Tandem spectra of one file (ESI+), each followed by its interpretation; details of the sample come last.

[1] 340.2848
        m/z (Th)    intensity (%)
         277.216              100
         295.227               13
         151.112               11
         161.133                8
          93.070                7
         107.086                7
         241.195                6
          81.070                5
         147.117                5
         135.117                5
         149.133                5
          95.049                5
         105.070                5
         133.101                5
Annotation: Ion formula C20H38NO3+; adduct and structure open. Estimated probability 1.00. Observed at 11.2 min.
Assigned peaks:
- 81.070: C6H9+
- 93.070: C7H9+
- 95.049: C6H7O+
- 105.070: C8H9+
- 107.086: C8H11+
- 147.117: C11H15+
- 149.133: C11H17+
- 151.112: C10H15O+
- 161.133: C12H17+
- 241.195: C18H25+ loss of C2H13NO3
- 277.216: C18H29O2+ loss of C2H9NO
- 295.227: C18H31O3+ loss of C2H7N

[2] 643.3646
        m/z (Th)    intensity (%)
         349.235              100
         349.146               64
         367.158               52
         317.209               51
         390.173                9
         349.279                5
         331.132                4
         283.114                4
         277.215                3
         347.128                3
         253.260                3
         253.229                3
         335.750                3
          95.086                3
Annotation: No confident match or formula. Observed at 11.3 min.

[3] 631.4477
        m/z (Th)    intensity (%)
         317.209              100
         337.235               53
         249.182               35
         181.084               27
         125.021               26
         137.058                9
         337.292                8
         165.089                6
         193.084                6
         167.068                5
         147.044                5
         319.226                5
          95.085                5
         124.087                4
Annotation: Not annotated. Observed at 11.3 min.

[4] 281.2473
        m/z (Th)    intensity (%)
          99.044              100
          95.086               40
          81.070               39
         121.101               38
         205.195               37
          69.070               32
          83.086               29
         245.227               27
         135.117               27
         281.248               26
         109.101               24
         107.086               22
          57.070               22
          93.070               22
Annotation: Ion formula C18H33O2+; adduct and structure open. Estimated probability 1.00. Observed at 11.3 min.
Structure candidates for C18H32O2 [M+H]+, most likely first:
- octadec-9-ene-2,5-dione, CCCCCCCCC=CCCCC(=O)CCC(C)=O (0.06)
- something else (0.94)
Assigned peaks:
- 57.070: C4H9+
- 69.070: C5H9+
- 81.070: C6H9+
- 83.086: C6H11+
- 93.070: C7H9+
- 95.086: C7H11+
- 99.044: C5H7O2+
- 107.086: C8H11+
- 109.101: C8H13+
- 205.195: C15H25+ loss of C3H8O2
- 245.227: C18H29+ loss of 2 H2O
- 281.248: C18H33O2+ (precursor)

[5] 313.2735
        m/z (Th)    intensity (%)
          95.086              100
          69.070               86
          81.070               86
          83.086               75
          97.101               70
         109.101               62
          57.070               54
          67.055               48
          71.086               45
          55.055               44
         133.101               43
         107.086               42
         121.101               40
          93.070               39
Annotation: Ion formula C19H37O3+; adduct and structure open. Likely class: Fatty Acyls. Estimated probability 1.00. Observed at 11.3 min.
Assigned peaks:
- 55.055: C4H7+
- 57.070: C4H9+
- 67.055: C5H7+
- 69.070: C5H9+
- 71.086: C5H11+
- 81.070: C6H9+
- 83.086: C6H11+
- 93.070: C7H9+
- 95.086: C7H11+
- 97.101: C7H13+
- 107.086: C8H11+
- 109.101: C8H13+

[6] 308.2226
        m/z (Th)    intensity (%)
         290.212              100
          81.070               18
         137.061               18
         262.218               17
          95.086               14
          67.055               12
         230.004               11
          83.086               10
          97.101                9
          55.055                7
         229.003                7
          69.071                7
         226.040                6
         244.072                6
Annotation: Ion formula C18H30NO3+; adduct and structure open. Estimated probability 0.98. Observed at 11.3 min.
Assigned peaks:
- 55.055: C4H7+
- 67.055: C5H7+
- 69.071: C5H9+
- 81.070: C6H9+
- 83.086: C6H11+
- 95.086: C7H11+
- 97.101: C7H13+
- 137.061: C8H9O2+
- 290.212: C18H28NO2+ loss of H2O

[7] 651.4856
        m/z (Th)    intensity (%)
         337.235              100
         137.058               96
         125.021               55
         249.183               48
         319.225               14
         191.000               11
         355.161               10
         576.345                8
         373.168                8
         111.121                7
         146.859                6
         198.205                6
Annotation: No confident match or formula. Observed at 11.4 min.

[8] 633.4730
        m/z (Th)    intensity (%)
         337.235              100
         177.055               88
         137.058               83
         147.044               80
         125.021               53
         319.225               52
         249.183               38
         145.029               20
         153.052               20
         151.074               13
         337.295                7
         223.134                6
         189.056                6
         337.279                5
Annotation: Not annotated. Observed at 11.4 min.

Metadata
MS platform: Q Exactive
This injection: material: Pickles; method: reverse phase C18, positive ESI, Q Exactive; extract: methanol-water 1:1
Title: Burger ingredients common human diet
Tags: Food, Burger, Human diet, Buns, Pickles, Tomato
